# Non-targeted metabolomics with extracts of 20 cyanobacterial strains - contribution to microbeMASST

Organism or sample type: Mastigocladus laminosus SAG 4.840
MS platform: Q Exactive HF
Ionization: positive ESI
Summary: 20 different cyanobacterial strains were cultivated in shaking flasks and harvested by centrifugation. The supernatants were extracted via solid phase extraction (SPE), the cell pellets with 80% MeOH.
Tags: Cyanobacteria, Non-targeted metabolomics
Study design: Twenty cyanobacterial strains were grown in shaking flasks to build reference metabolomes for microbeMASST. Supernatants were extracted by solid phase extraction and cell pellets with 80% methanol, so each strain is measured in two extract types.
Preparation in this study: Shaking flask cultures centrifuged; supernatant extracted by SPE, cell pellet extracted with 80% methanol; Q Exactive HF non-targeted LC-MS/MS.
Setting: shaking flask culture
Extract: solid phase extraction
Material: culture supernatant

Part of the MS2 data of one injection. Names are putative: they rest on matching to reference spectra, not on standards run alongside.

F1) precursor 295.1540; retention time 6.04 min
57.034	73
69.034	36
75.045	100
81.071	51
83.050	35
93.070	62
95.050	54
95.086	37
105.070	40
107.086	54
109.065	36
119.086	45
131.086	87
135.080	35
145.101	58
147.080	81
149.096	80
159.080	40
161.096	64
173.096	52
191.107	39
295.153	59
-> The ion is C16H23O5+. Confidence 1.00.
Assigned peaks: m/z 57.034 C3H5O+; m/z 69.034 C4H5O+; m/z 75.045 C3H7O2+; m/z 81.071 C6H9+; m/z 83.050 C5H7O+; m/z 93.070 C7H9+; m/z 95.050 C6H7O+; m/z 95.086 C7H11+; m/z 105.070 C8H9+ loss of C8H14O5; m/z 107.086 C8H11+ loss of C8H12O5; m/z 109.065 C7H9O+ loss of C9H14O4; m/z 119.086 C9H11+ loss of C7H12O5; m/z 131.086 C10H11+ loss of C6H12O5; m/z 135.080 C9H11O+ loss of C7H12O4; m/z 145.101 C11H13+ loss of C5H10O5; m/z 147.080 C10H11O+ loss of C6H12O4; m/z 149.096 C10H13O+ loss of C6H10O4; m/z 159.080 C11H11O+ loss of C5H12O4; m/z 161.096 C11H13O+ loss of C5H10O4; m/z 173.096 C12H13O+ loss of C4H10O4; m/z 191.107 C12H15O2+ loss of C4H8O3; m/z 295.153 C16H23O5+ precursor

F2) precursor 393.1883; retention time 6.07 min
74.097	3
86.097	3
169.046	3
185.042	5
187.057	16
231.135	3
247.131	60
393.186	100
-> Unassigned.

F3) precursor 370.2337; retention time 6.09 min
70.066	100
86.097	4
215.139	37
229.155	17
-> C18H32N3O5+; most likely C18H31N3O5 as [M+H]+. No structure assigned. Confidence 1.00.
Chance of each structure for C18H31N3O5 [M+H]+: CCC(C)C(NC(C)=O)C(=O)N1CCCC1C(=O)NC(C(=O)O)C(C)C (in silico): 0.10; CC(=O)NC(CC(C)C)C(=O)N1CCCC1C(=O)NC(C(=O)O)C(C)C (in silico): 0.05; other: 0.85
Assigned peaks: m/z 70.066 C4H8N+; m/z 86.097 C5H12N+; m/z 215.139 C10H19N2O3+ loss of C8H13NO2; m/z 229.155 C11H21N2O3+ loss of C7H11NO2

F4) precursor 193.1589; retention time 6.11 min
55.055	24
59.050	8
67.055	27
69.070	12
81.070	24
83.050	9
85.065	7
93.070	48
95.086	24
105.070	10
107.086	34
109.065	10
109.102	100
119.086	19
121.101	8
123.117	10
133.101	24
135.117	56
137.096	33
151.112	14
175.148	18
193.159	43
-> C13H21O+; most likely C13H20O as [M+H]+. No structure assigned. Confidence 0.75.
Chance of each structure for C13H20O [M+H]+: Ionone, CC(=O)C=CC1C(C)=CCCC1(C)C: 0.13; pseudoionone, CC(=O)C=CC=C(C)CCC=C(C)C: 0.13; Edulan II, CC1CC=C2C(C)(C)CC=CC2(C)O1: 0.03; other: 0.71
Assigned peaks: m/z 55.055 C4H7+ loss of C9H14O; m/z 59.050 C3H7O+ loss of C10H14; m/z 67.055 C5H7+ loss of C8H14O; m/z 69.070 C5H9+ loss of C8H12O; m/z 81.070 C6H9+ loss of C7H12O; m/z 83.050 C5H7O+ loss of C8H14; m/z 85.065 C5H9O+ loss of C8H12; m/z 93.070 C7H9+ loss of C6H12O; m/z 95.086 C7H11+ loss of C6H10O; m/z 105.070 C8H9+ loss of C5H12O; m/z 107.086 C8H11+ loss of C5H10O; m/z 109.065 C7H9O+ loss of C6H12; m/z 109.102 C8H13+ loss of C5H8O; m/z 119.086 C9H11+ loss of C4H10O; m/z 121.101 C9H13+ loss of C4H8O; m/z 123.117 C9H15+ loss of C4H6O; m/z 133.101 C10H13+ loss of C3H8O; m/z 135.117 C10H15+ loss of C3H6O; m/z 137.096 C9H13O+ loss of C4H8; m/z 151.112 C10H15O+ loss of C3H6; m/z 175.148 C13H19+ loss of H2O; m/z 193.159 C13H21O+ precursor

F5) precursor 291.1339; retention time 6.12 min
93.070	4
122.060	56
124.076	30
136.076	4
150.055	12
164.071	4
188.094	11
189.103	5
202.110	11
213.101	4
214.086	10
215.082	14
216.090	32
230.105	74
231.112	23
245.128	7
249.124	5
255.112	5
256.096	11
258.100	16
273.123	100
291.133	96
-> C15H19N2O4+; most likely C15H18N2O4 as [M+H]+. No structure assigned. Confidence 0.88.
Assigned peaks: m/z 93.070 C7H9+ loss of C8H10N2O4; m/z 122.060 C7H8NO+ loss of C8H11NO3; m/z 124.076 C7H10NO+ loss of C8H9NO3; m/z 136.076 C8H10NO+ loss of C7H9NO3; m/z 150.055 C8H8NO2+ loss of C7H11NO2; m/z 164.071 C9H10NO2+ loss of C6H9NO2; m/z 189.103 C11H13N2O+ loss of C4H6O3; m/z 202.110 C12H14N2O+•; m/z 215.082 C12H11N2O2+ loss of C3H8O2; m/z 216.090 C12H12N2O2+•; m/z 230.105 C13H14N2O2+•; m/z 231.112 C13H15N2O2+ loss of C2H4O2; m/z 249.124 C13H17N2O3+ loss of C2H2O; m/z 258.100 C14H14N2O3+•; m/z 273.123 C15H17N2O3+ loss of H2O; m/z 291.133 C15H19N2O4+ precursor

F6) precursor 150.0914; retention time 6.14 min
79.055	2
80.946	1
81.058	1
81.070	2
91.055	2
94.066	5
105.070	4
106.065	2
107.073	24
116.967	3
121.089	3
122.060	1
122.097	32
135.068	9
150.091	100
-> C9H11NO, [M+H]+: 4-(Dimethylamino)benzaldehyde or an isomer (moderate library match). CN(C)c1ccc(C=O)cc1 The isomer N-(2,4-Dimethylphenyl)formamide (Cc1ccc(NC=O)c(C)c1) fits about as well. Belongs to Benzenoids / Benzene and substituted derivatives.
Assigned peaks: m/z 106.065 C7H8N+ loss of C2H4O; m/z 107.073 C7H9N+•; m/z 121.089 C8H11N+•; m/z 122.097 C8H12N+ loss of CO; m/z 135.068 C8H9NO+•; m/z 150.091 C9H12NO+ precursor

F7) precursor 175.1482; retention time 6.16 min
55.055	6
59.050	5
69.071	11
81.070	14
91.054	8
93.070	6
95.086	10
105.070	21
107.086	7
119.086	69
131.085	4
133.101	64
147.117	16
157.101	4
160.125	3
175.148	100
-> The ion is C13H19+. Confidence 1.00. May be an in-source fragment of F4.
Assigned peaks: m/z 55.055 C4H7+ loss of C9H12; m/z 69.071 C5H9+ loss of C8H10; m/z 81.070 C6H9+ loss of C7H10; m/z 91.054 C7H7+ loss of C6H12; m/z 93.070 C7H9+ loss of C6H10; m/z 95.086 C7H11+ loss of C6H8; m/z 105.070 C8H9+ loss of C5H10; m/z 107.086 C8H11+ loss of C5H8; m/z 119.086 C9H11+ loss of C4H8; m/z 131.085 C10H11+ loss of C3H8; m/z 133.101 C10H13+ loss of C3H6; m/z 147.117 C11H15+ loss of C2H4; m/z 175.148 C13H19+ precursor

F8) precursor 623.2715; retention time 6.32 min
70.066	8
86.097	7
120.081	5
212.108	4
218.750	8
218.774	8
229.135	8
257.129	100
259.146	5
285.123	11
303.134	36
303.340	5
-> Level 4: C35H37F3N2O5 | [M+H]+.
Assigned peaks: m/z 70.066 C4H8N+; m/z 86.097 C5H12N+; m/z 120.081 C8H10N+; m/z 229.135 C11H18FN2O2+; m/z 257.129 C15H17N2O2+; m/z 285.123 C16H17N2O3+; m/z 303.134 C16H19N2O4+

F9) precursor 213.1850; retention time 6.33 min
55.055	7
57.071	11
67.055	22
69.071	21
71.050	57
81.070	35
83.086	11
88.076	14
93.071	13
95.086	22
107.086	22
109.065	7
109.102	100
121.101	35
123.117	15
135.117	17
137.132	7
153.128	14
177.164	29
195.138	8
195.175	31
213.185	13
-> The ion is C13H25O2+. Confidence 1.00.
Assigned peaks: m/z 55.055 C4H7+ loss of C9H18O2; m/z 57.071 C4H9+ loss of C9H16O2; m/z 67.055 C5H7+ loss of C8H18O2; m/z 69.071 C5H9+ loss of C8H16O2; m/z 71.050 C4H7O+ loss of C9H18O; m/z 81.070 C6H9+ loss of C7H16O2; m/z 83.086 C6H11+ loss of C7H14O2; m/z 93.071 C7H9+ loss of C6H16O2; m/z 95.086 C7H11+ loss of C6H14O2; m/z 107.086 C8H11+ loss of C5H14O2; m/z 109.065 C7H9O+ loss of C6H16O; m/z 109.102 C8H13+ loss of C5H12O2; m/z 123.117 C9H15+ loss of C4H10O2; m/z 135.117 C10H15+ loss of C3H10O2; m/z 137.132 C10H17+ loss of C3H8O2; m/z 153.128 C10H17O+ loss of C3H8O; m/z 177.164 C13H21+ loss of 2 H2O; m/z 195.175 C13H23O+ loss of H2O; m/z 213.185 C13H25O2+ precursor

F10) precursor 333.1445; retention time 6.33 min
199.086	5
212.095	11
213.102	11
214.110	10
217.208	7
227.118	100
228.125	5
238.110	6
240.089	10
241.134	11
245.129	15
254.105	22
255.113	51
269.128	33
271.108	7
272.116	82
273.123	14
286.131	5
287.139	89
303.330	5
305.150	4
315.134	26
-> C17H21N2O5+; most likely C17H20N2O5 as [M+H]+. No structure assigned. Confidence 0.96.
Assigned peaks: m/z 199.086 C12H11N2O+ loss of C5H10O4; m/z 212.095 C13H12N2O+•; m/z 213.102 C13H13N2O+ loss of C4H8O4; m/z 227.118 C14H15N2O+ loss of C3H6O4; m/z 240.089 C14H12N2O2+•; m/z 241.134 C15H17N2O+ loss of C2H4O4; m/z 245.129 C14H17N2O2+ loss of C3H4O3; m/z 254.105 C15H14N2O2+•; m/z 255.113 C15H15N2O2+ loss of C2H6O3; m/z 271.108 C15H15N2O3+ loss of C2H6O2; m/z 272.116 C15H16N2O3+•; m/z 273.123 C15H17N2O3+ loss of C2H4O2; m/z 287.139 C16H19N2O3+ loss of CH2O2; m/z 305.150 C16H21N2O4+ loss of CO; m/z 315.134 C17H19N2O4+ loss of H2O

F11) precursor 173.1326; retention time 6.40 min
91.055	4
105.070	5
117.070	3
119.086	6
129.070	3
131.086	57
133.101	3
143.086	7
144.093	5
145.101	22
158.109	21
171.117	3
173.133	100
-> The ion is C13H17+. Confidence 1.00.
Assigned peaks: m/z 91.055 C7H7+ loss of C6H10; m/z 105.070 C8H9+ loss of C5H8; m/z 117.070 C9H9+ loss of C4H8; m/z 119.086 C9H11+ loss of C4H6; m/z 129.070 C10H9+ loss of C3H8; m/z 131.086 C10H11+ loss of C3H6; m/z 133.101 C10H13+ loss of C3H4; m/z 143.086 C11H11+ loss of C2H6; m/z 145.101 C11H13+ loss of C2H4; m/z 158.109 C12H14+•; m/z 173.133 C13H17+ precursor

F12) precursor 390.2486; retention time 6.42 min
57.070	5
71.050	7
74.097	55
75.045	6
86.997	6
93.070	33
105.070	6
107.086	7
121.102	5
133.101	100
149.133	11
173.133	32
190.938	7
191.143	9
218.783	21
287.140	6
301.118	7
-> The ion is C19H36NO7+. Another ion of the same compound would help confirm this. Confidence 0.97.
Assigned peaks: m/z 57.070 C4H9+; m/z 71.050 C4H7O+; m/z 75.045 C3H7O2+; m/z 93.070 C7H9+; m/z 105.070 C8H9+; m/z 107.086 C8H11+; m/z 121.102 C9H13+; m/z 133.101 C10H13+; m/z 149.133 C11H17+; m/z 173.133 C13H17+; m/z 191.143 C13H19O+ loss of C6H17NO6

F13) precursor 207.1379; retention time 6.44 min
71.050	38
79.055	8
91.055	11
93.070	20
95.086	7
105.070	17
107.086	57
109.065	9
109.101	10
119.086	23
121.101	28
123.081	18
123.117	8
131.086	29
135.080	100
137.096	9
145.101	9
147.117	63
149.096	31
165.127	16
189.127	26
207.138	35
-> The ion is C13H19O2+. Confidence 1.00.
Assigned peaks: m/z 71.050 C4H7O+ loss of C9H12O; m/z 79.055 C6H7+ loss of C7H12O2; m/z 91.055 C7H7+ loss of C6H12O2; m/z 93.070 C7H9+ loss of C6H10O2; m/z 95.086 C7H11+ loss of C6H8O2; m/z 105.070 C8H9+ loss of C5H10O2; m/z 107.086 C8H11+ loss of C5H8O2; m/z 109.065 C7H9O+ loss of C6H10O; m/z 109.101 C8H13+ loss of C5H6O2; m/z 119.086 C9H11+ loss of C4H8O2; m/z 121.101 C9H13+ loss of C4H6O2; m/z 123.081 C8H11O+ loss of C5H8O; m/z 123.117 C9H15+ loss of C4H4O2; m/z 131.086 C10H11+ loss of C3H8O2; m/z 135.080 C9H11O+ loss of C4H8O; m/z 137.096 C9H13O+ loss of C4H6O; m/z 145.101 C11H13+ loss of C2H6O2; m/z 147.117 C11H15+ loss of C2H4O2; m/z 149.096 C10H13O+ loss of C3H6O; m/z 165.127 C11H17O+ loss of C2H2O; m/z 189.127 C13H17O+ loss of H2O; m/z 207.138 C13H19O2+ precursor

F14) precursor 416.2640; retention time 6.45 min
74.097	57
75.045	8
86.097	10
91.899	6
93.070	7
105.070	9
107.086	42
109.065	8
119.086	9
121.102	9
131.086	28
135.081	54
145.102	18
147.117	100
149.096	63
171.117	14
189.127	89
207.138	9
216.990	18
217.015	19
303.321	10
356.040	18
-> The ion is C21H38NO7+. Confidence 0.99.
Assigned peaks: m/z 75.045 C3H7O2+; m/z 93.070 C7H9+; m/z 105.070 C8H9+; m/z 107.086 C8H11+; m/z 109.065 C7H9O+; m/z 119.086 C9H11+; m/z 121.102 C9H13+; m/z 131.086 C10H11+; m/z 135.081 C9H11O+; m/z 145.102 C11H13+; m/z 147.117 C11H15+; m/z 149.096 C10H13O+; m/z 171.117 C13H15+; m/z 189.127 C13H17O+; m/z 207.138 C13H19O2+

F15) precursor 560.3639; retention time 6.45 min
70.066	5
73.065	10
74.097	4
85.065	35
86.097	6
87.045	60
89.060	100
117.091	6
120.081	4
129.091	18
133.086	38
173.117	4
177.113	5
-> C25H54NO12+; most likely C25H50O12 as [M+NH4]+. No structure assigned. Class: Organooxygen compounds. Confidence 0.93.
Chance of each structure for C25H50O12 [M+NH4]+: C=CCOCCOCCOCCOCCOCCOCCOCCOCCOCCOCCOCCO: 0.44; CC(C)(C)OC(=O)CCOCCOCCOCCOCCOCCOCCOCCOCCOCCO: 0.05; C=C(C)OCCOCCOCCOCCOCCOCCOCCOCCOCCOCCOCCO (in silico): 0.03; other: 0.48
Assigned peaks: m/z 73.065 C4H9O+; m/z 85.065 C5H9O+; m/z 87.045 C4H7O2+; m/z 89.060 C4H9O2+; m/z 117.091 C6H13O2+; m/z 129.091 C7H13O2+; m/z 133.086 C6H13O3+; m/z 173.117 C9H17O3+; m/z 177.113 C8H17O4+

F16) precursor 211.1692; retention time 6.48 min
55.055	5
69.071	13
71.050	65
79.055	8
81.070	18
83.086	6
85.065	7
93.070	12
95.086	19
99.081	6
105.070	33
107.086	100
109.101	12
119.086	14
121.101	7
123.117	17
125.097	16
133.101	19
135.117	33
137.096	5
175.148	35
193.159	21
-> C13H23O2+; most likely C13H22O2 as [M+H]+. No structure assigned. Confidence 0.89.
Chance of each structure for C13H22O2 [M+H]+: CC(=O)CCC=C(C)CCC(=O)C(C)C (in silico): 0.09; C=C1CCC(O)C(C)(C)C1CCC(C)=O: 0.07; 4-(4-hydroxy-2,6,6-trimethylcyclohexen-1-yl)butan-2-one, CC(=O)CCC1=C(C)CC(O)CC1(C)C: 0.04; other: 0.80
Assigned peaks: m/z 55.055 C4H7+ loss of C9H16O2; m/z 69.071 C5H9+ loss of C8H14O2; m/z 71.050 C4H7O+ loss of C9H16O; m/z 79.055 C6H7+ loss of C7H16O2; m/z 81.070 C6H9+ loss of C7H14O2; m/z 83.086 C6H11+ loss of C7H12O2; m/z 85.065 C5H9O+ loss of C8H14O; m/z 93.070 C7H9+ loss of C6H14O2; m/z 95.086 C7H11+ loss of C6H12O2; m/z 99.081 C6H11O+ loss of C7H12O; m/z 105.070 C8H9+ loss of C5H14O2; m/z 107.086 C8H11+ loss of C5H12O2; m/z 109.101 C8H13+ loss of C5H10O2; m/z 121.101 C9H13+ loss of C4H10O2; m/z 123.117 C9H15+ loss of C4H8O2; m/z 125.097 C8H13O+ loss of C5H10O; m/z 133.101 C10H13+ loss of C3H10O2; m/z 135.117 C10H15+ loss of C3H8O2; m/z 137.096 C9H13O+ loss of C4H10O; m/z 175.148 C13H19+ loss of 2 H2O; m/z 193.159 C13H21O+ loss of H2O

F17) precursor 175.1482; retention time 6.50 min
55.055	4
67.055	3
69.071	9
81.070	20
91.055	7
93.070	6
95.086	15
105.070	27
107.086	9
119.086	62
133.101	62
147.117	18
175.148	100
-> The ion is C13H19+. Possibly formed in the source. Confidence 1.00.
Assigned peaks: m/z 55.055 C4H7+ loss of C9H12; m/z 67.055 C5H7+ loss of C8H12; m/z 69.071 C5H9+ loss of C8H10; m/z 81.070 C6H9+ loss of C7H10; m/z 91.055 C7H7+ loss of C6H12; m/z 93.070 C7H9+ loss of C6H10; m/z 95.086 C7H11+ loss of C6H8; m/z 105.070 C8H9+ loss of C5H10; m/z 107.086 C8H11+ loss of C5H8; m/z 119.086 C9H11+ loss of C4H8; m/z 133.101 C10H13+ loss of C3H6; m/z 147.117 C11H15+ loss of C2H4; m/z 175.148 C13H19+ precursor

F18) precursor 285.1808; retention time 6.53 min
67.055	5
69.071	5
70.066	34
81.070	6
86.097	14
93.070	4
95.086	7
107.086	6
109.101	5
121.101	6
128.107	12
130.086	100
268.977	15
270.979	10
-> C14H25N2O4+; most likely C14H24N2O4 as [M+H]+. No structure assigned. Class: Carboxylic acids and derivatives. Confidence 0.93.
Assigned peaks: m/z 67.055 C5H7+; m/z 69.071 C5H9+; m/z 70.066 C4H8N+; m/z 81.070 C6H9+; m/z 86.097 C5H12N+ loss of C9H13NO4; m/z 93.070 C7H9+ loss of C7H16N2O4; m/z 95.086 C7H11+ loss of C7H14N2O4; m/z 107.086 C8H11+ loss of C6H14N2O4; m/z 109.101 C8H13+ loss of C6H12N2O4; m/z 121.101 C9H13+ loss of C5H12N2O4; m/z 128.107 C7H14NO+ loss of C7H11NO3; m/z 130.086 C6H12NO2+ loss of C8H13NO2

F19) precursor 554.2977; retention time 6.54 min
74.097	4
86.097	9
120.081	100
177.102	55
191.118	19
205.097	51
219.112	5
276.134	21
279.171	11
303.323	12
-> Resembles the [M+H]+ spectrum of DADLE (CC(C)CC(NC(=O)C(Cc1ccccc1)NC(=O)CNC(=O)C(C)NC(=O)C(N)Cc1ccc(O)cc1)C(=O)O, m/z 570.2922); the precursor differs by -O. Likely C29H39N5O6, observed as [M+H]+. The formula is firmer than the structure.
Assigned peaks: m/z 86.097 C5H12N+; m/z 120.081 C8H10N+; m/z 177.102 C10H13N2O+; m/z 191.118 C11H15N2O+; m/z 205.097 C11H13N2O2+; m/z 279.171 C15H23N2O3+

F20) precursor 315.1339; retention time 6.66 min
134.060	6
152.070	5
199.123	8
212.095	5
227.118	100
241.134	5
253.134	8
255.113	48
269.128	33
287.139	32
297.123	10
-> The ion is C17H19N2O4+. Class: Tetrapyrroles and derivatives. Confidence 1.00.
Assigned peaks: m/z 134.060 C8H8NO+ loss of C9H11NO3; m/z 152.070 C8H10NO2+ loss of C9H9NO2; m/z 199.123 C13H15N2+ loss of C4H4O4; m/z 227.118 C14H15N2O+ loss of C3H4O3; m/z 241.134 C15H17N2O+ loss of C2H2O3; m/z 253.134 C16H17N2O+ loss of CH2O3; m/z 255.113 C15H15N2O2+ loss of C2H4O2; m/z 269.128 C16H17N2O2+ loss of CH2O2; m/z 287.139 C16H19N2O3+ loss of CO; m/z 297.123 C17H17N2O3+ loss of H2O

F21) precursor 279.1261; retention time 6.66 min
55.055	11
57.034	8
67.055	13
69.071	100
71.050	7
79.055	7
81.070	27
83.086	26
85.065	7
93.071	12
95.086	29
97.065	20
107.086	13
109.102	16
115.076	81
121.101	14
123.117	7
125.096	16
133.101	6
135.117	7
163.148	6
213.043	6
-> Ion C12H23O5S+; neutral C12H22O5S, RDBE 2; structure open.
Assigned peaks: m/z 55.055 C4H7+; m/z 57.034 C3H5O+; m/z 67.055 C5H7+; m/z 69.071 C5H9+; m/z 71.050 C4H7O+; m/z 79.055 C6H7+; m/z 81.070 C6H9+ loss of C6H14O5S; m/z 83.086 C6H11+ loss of C6H12O5S; m/z 85.065 C5H9O+ loss of C7H14O4S; m/z 93.071 C7H9+ loss of C5H14O5S; m/z 95.086 C7H11+ loss of C5H12O5S; m/z 97.065 C6H9O+ loss of C6H14O4S; m/z 107.086 C8H11+ loss of C4H12O5S; m/z 109.102 C8H13+ loss of C4H10O5S; m/z 115.076 C6H11O2+ loss of C6H12O3S; m/z 121.101 C9H13+ loss of C3H10O5S; m/z 123.117 C9H15+ loss of C3H8O5S; m/z 125.096 C8H13O+ loss of C4H10O4S; m/z 133.101 C10H13+ loss of C2H10O5S; m/z 135.117 C10H15+ loss of C2H8O5S

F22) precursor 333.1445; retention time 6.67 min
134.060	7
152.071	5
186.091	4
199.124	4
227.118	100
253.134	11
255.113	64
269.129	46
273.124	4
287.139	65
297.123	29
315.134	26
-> C17H21N2O5+; most likely C17H20N2O5 as [M+H]+. No structure assigned. Confidence 0.91.
Assigned peaks: m/z 134.060 C8H8NO+ loss of C9H13NO4; m/z 152.071 C8H10NO2+ loss of C9H11NO3; m/z 186.091 C12H12NO+ loss of C5H9NO4; m/z 199.124 C13H15N2+ loss of C4H6O5; m/z 227.118 C14H15N2O+ loss of C3H6O4; m/z 253.134 C16H17N2O+ loss of CH4O4; m/z 255.113 C15H15N2O2+ loss of C2H6O3; m/z 269.129 C16H17N2O2+ loss of CH2O2 + H2O; m/z 273.124 C15H17N2O3+ loss of C2H4O2; m/z 287.139 C16H19N2O3+ loss of CH2O2; m/z 315.134 C17H19N2O4+ loss of H2O

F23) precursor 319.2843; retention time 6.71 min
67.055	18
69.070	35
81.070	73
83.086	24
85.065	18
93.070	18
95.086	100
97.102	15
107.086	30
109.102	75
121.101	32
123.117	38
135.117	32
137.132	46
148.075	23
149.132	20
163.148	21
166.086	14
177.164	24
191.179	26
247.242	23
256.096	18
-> C18H39O4+; most likely C18H38O4 as [M+H]+. No structure assigned. Confidence 0.89.
Assigned peaks: m/z 67.055 C5H7+; m/z 69.070 C5H9+; m/z 81.070 C6H9+; m/z 83.086 C6H11+; m/z 85.065 C5H9O+; m/z 93.070 C7H9+; m/z 95.086 C7H11+; m/z 97.102 C7H13+; m/z 107.086 C8H11+; m/z 109.102 C8H13+; m/z 121.101 C9H13+ loss of C9H26O4; m/z 123.117 C9H15+ loss of C9H24O4; m/z 135.117 C10H15+ loss of C8H24O4; m/z 137.132 C10H17+ loss of C8H22O4; m/z 149.132 C11H17+ loss of C7H22O4; m/z 163.148 C12H19+ loss of C6H20O4; m/z 247.242 C18H31+ loss of H8O4

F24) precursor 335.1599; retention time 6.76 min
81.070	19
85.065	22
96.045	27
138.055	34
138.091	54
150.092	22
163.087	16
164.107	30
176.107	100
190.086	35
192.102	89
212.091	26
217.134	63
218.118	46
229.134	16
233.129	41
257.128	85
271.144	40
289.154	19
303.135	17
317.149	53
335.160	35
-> The ion is C17H23N2O5+. Confidence 0.97.
Assigned peaks: m/z 81.070 C6H9+; m/z 85.065 C5H9O+; m/z 96.045 C5H6NO+; m/z 138.055 C7H8NO2+ loss of C10H15NO3; m/z 138.091 C8H12NO+ loss of C9H11NO4; m/z 150.092 C9H12NO+ loss of C8H11NO4; m/z 163.087 C9H11N2O+ loss of C8H12O4; m/z 164.107 C10H14NO+ loss of C7H9NO4; m/z 176.107 C11H14NO+ loss of C6H9NO4; m/z 190.086 C11H12NO2+ loss of C6H11NO3; m/z 192.102 C11H14NO2+ loss of C6H9NO3; m/z 217.134 C13H17N2O+ loss of C4H6O4; m/z 218.118 C13H16NO2+ loss of C4H7NO3; m/z 229.134 C14H17N2O+ loss of C3H6O4; m/z 233.129 C13H17N2O2+ loss of C4H6O3; m/z 257.128 C15H17N2O2+ loss of C2H6O3; m/z 271.144 C16H19N2O2+ loss of CH2O2 + H2O; m/z 303.135 C16H19N2O4+ loss of CH4O; m/z 335.160 C17H23N2O5+ precursor

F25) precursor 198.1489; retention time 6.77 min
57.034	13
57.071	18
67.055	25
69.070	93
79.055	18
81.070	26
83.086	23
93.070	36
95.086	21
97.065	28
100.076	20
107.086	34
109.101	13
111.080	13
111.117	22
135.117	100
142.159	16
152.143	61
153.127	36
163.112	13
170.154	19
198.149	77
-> The ion is C11H20NO2+. Confidence 1.00.
Assigned peaks: m/z 57.034 C3H5O+ loss of C8H15NO; m/z 57.071 C4H9+ loss of C7H11NO2; m/z 67.055 C5H7+ loss of C6H13NO2; m/z 69.070 C5H9+ loss of C6H11NO2; m/z 79.055 C6H7+ loss of C5H13NO2; m/z 81.070 C6H9+ loss of C5H11NO2; m/z 83.086 C6H11+ loss of C5H9NO2; m/z 93.070 C7H9+ loss of C4H11NO2; m/z 95.086 C7H11+ loss of C4H9NO2; m/z 97.065 C6H9O+ loss of C5H11NO; m/z 100.076 C5H10NO+ loss of C6H10O; m/z 107.086 C8H11+ loss of C3H9NO2; m/z 109.101 C8H13+ loss of C3H7NO2; m/z 111.080 C7H11O+ loss of C4H9NO; m/z 111.117 C8H15+ loss of C3H5NO2; m/z 135.117 C10H15+ loss of CH5NO2; m/z 142.159 C9H20N+ loss of C2O2; m/z 152.143 C10H18N+ loss of CH2O2; m/z 153.127 C10H17O+ loss of CH3NO; m/z 163.112 C11H15O+ loss of H2O + NH3; m/z 170.154 C10H20NO+ loss of CO; m/z 198.149 C11H20NO2+ precursor
